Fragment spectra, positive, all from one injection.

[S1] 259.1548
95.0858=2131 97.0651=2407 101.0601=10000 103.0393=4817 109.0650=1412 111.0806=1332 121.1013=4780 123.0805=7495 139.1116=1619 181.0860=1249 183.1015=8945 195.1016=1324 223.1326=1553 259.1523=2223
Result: Fragment formulas: 183.1015 C10H15O3+, 123.0805 C8H11O+, 103.0393 C4H7O3+, 101.0601 C5H9O2+. Ion formula probably C13H23O5+. (p = 0.61). Observed at 206 s.

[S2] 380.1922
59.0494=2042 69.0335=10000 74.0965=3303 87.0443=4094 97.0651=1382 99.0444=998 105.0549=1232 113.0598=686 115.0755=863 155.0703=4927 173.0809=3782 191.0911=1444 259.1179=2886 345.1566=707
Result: Fragments: 173.0809 C8H13O4+, 155.0703 C8H11O3+, 87.0443 C4H7O2+, 69.0335 C4H5O+. Composition C16H30NO9+; not identified further. (p = 0.99). Observed at 282 s.

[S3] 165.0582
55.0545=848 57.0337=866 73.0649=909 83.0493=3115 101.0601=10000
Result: Formula C6H12O3S ([M+H]+), rings plus double bonds: 1. No structure assigned. Observed at 109 s.

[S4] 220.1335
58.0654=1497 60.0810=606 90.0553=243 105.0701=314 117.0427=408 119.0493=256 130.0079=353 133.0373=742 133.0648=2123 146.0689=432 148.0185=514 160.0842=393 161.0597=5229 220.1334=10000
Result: Composition C13H18NO2+; not identified further. (p = 1.00). Observed at 46 s.

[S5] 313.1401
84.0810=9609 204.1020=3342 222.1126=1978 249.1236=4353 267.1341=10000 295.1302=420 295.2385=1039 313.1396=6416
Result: Composition C14H21N2O6+; not identified further. (p = 0.96). Observed at 176 s.

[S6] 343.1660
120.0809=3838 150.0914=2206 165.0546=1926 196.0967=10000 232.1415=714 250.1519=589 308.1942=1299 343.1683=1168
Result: Fragments: 196.0967 C10H14NO3+, 165.0546 C9H9O3+, 150.0914 C9H12NO+, 120.0809 C8H10N+. Likely formula C19H22N2O4 ([M+H]+, ion C19H23N2O4+). Class: Carboxylic acids and derivatives. (p = 0.99). Observed at 199 s.
Possible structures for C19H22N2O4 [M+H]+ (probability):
- CN(C(=O)C(N)Cc1ccccc1)C(Cc1ccc(O)cc1)C(=O)O (in silico) (13%)
- none of these (87%)

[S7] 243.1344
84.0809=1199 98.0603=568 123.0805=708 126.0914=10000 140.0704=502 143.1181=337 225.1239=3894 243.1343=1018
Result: Peaks explained: 225.1239 C11H17N2O3+, 126.0914 C7H12NO+, 123.0805 C8H11O+, 84.0809 C5H10N+. Likely formula C11H18N2O4 ([M+H]+, ion C11H19N2O4+). (p = 0.93). Observed at 165 s.
Possible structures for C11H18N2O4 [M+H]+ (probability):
- 4-oxo-4-[3-(2-oxopyrrolidin-1-yl)propylamino]butanoic acid, O=C(O)CCC(=O)NCCCN1CCCC1=O (in silico) (21%)
- none of these (79%)

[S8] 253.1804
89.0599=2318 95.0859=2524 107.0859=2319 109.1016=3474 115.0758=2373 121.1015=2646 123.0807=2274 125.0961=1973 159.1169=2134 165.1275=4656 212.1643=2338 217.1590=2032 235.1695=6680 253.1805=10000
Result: Level 3: related to the [M+H]+ ion of b-Caryophyllene oxide, C=C1CCC2OC2(C)CCC2C1CC2(C)C, with +O2 (+31.9898 Da). (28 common, 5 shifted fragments) That gives C15H24O3 ([M+H]+). Treat the relationship as a lead only. Observed at 350 s.

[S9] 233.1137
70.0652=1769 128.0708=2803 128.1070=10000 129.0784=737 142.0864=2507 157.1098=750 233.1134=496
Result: Ion formula probably C9H17N2O5+. (p = 0.61). Observed at 123 s.
Possible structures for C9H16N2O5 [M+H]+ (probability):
- 4-nitrooxybutyl (2S)-pyrrolidine-2-carboxylate, O=C(OCCCCO[N+](=O)[O-])C1CCCN1 (10%)
- none of these (90%)

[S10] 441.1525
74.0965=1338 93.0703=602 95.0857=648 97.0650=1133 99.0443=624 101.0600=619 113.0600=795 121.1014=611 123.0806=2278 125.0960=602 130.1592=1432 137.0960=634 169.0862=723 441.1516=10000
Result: Likely formula C22H26O8 ([M+Na]+, ion C22H26NaO8+). Another ion of the same compound would help confirm this. (p = 0.90). Observed at 344 s.

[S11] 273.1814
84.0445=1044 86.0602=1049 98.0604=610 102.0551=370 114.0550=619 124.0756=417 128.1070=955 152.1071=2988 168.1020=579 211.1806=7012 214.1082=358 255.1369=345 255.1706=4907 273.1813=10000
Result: Likely formula C13H24N2O4 ([M+H]+, ion C13H25N2O4+). (p = 0.72). Observed at 61 s.

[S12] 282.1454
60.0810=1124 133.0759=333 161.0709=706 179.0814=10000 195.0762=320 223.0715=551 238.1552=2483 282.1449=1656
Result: Main product ions: 238.1552 C12H20N3O2+, 179.0814 C9H11N2O2+, 161.0709 C9H9N2O+, 60.0810 C3H10N+. Ion formula probably C13H20N3O4+. (p = 0.67). Observed at 135 s.

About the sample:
Organism listed for the study: Cyanobacteria
MS platform: Q Exactive
Preparation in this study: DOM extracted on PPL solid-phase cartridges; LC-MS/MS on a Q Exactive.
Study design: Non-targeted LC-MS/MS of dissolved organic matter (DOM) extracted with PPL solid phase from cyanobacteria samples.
Extract: PPL solid phase extraction
Material: dissolved organic matter PPL extract
Project: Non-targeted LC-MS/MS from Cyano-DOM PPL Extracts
